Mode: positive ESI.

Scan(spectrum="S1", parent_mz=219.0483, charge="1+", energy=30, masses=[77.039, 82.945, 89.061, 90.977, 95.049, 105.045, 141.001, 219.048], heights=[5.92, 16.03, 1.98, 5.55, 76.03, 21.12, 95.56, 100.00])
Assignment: Ion formula C12H11O2S+; adduct and structure open. Estimated probability 1.00. Retention time: 233 s.
Peak assignments: m/z 77.039 C6H5+; m/z 95.049 C6H7O+; m/z 141.001 C6H5O2S+ (loss of C6H6); m/z 219.048 C12H11O2S+ precursor

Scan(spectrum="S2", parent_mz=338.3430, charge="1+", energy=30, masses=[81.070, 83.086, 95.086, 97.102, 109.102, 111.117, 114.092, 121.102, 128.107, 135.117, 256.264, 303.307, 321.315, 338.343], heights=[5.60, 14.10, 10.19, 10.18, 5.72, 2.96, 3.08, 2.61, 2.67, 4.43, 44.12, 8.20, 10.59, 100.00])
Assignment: Tentative: FA 22:1 amide (C22H43NO, [M+H]+). The chain is known only by its carbons and double bonds. Retention time: 230 s.
Peak assignments: m/z 81.070 C6H9+; m/z 83.086 C6H11+; m/z 95.086 C7H11+; m/z 97.102 C7H13+; m/z 109.102 C8H13+; m/z 111.117 C8H15+; m/z 114.092 C6H12NO+; m/z 121.102 C9H13+; m/z 135.117 C10H15+; m/z 256.264 C16H34NO+ (loss of C6H10); m/z 303.307 C22H39+ (loss of H2O + NH3); m/z 338.343 C22H44NO+ precursor

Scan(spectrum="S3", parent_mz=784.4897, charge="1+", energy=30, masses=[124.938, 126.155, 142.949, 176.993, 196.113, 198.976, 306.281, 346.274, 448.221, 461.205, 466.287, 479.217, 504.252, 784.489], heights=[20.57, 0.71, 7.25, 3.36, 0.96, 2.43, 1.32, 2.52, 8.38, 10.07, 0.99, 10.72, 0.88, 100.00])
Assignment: Not annotated. Retention time: 229 s.

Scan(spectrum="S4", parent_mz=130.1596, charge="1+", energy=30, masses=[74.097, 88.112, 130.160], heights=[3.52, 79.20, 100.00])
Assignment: Ion formula C8H20N+; adduct and structure open. Class: Organonitrogen compounds. Estimated probability 1.00. Retention time: 229 s.
Peak assignments: m/z 74.097 C4H12N+ (loss of C4H8); m/z 88.112 C5H14N+ (loss of C3H6); m/z 130.160 C8H20N+ precursor

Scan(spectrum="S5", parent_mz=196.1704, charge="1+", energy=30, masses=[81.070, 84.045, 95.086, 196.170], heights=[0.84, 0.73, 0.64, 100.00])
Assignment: Ion formula C12H22NO+; adduct and structure open. Estimated probability 1.00. Retention time: 233 s.
Peak assignments: m/z 81.070 C6H9+; m/z 84.045 C4H6NO+; m/z 95.086 C7H11+; m/z 196.170 C12H22NO+ precursor

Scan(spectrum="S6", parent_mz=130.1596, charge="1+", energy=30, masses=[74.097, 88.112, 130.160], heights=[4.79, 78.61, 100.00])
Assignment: Ion formula C8H20N+; adduct and structure open. Class: Organonitrogen compounds. Estimated probability 1.00. Retention time: 234 s.
Peak assignments: m/z 74.097 C4H12N+ (loss of C4H8); m/z 88.112 C5H14N+ (loss of C3H6); m/z 130.160 C8H20N+ precursor

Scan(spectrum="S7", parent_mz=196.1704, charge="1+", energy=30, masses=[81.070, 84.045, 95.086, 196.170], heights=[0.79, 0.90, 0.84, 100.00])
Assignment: Ion formula C12H22NO+; adduct and structure open. Estimated probability 1.00. Retention time: 229 s.
Peak assignments: m/z 81.070 C6H9+; m/z 84.045 C4H6NO+; m/z 95.086 C7H11+; m/z 196.170 C12H22NO+ precursor

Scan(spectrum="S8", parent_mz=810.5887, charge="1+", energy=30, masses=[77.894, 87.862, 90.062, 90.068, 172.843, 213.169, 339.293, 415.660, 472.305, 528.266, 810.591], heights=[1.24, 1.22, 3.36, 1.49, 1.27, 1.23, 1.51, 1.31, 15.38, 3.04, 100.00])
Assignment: No confident match or formula. Retention time: 230 s.

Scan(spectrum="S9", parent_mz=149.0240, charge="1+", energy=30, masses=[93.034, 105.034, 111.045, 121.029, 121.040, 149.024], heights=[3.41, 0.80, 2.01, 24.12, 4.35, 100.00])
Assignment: Ion formula C8H5O3+; adduct and structure open. May be an in-source fragment. Estimated probability 1.00. Retention time: 229 s.
Peak assignments: m/z 93.034 C6H5O+ (loss of C2O2); m/z 121.029 C7H5O2+ (loss of CO); m/z 149.024 C8H5O3+ precursor

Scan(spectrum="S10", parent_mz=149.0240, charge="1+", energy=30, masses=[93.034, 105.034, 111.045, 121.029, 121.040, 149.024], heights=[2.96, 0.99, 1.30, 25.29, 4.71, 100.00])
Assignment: Ion formula C8H5O3+; adduct and structure open. May be an in-source fragment. Estimated probability 1.00. Retention time: 232 s.
Peak assignments: m/z 93.034 C6H5O+ (loss of C2O2); m/z 121.029 C7H5O2+ (loss of CO); m/z 149.024 C8H5O3+ precursor

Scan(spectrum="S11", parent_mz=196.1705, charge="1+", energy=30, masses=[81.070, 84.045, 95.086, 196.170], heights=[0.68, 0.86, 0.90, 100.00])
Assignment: Ion formula C12H22NO+; adduct and structure open. Estimated probability 1.00. Retention time: 231 s.
Peak assignments: m/z 81.070 C6H9+; m/z 84.045 C4H6NO+; m/z 95.086 C7H11+; m/z 196.170 C12H22NO+ precursor

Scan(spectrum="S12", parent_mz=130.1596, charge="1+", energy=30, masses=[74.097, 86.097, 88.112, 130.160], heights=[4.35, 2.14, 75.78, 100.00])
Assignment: Ion formula C8H20N+; adduct and structure open. Class: Organonitrogen compounds. Estimated probability 1.00. Retention time: 231 s.
Peak assignments: m/z 74.097 C4H12N+ (loss of C4H8); m/z 88.112 C5H14N+ (loss of C3H6); m/z 130.160 C8H20N+ precursor

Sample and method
Species: Homo sapiens
Acquired on: Thermo Q Exactive Plus Orbitrap
This injection: material: jejunum lumen supernatant; method: CSH, positive mode; time: time point 10; factor: Time point 10
Study: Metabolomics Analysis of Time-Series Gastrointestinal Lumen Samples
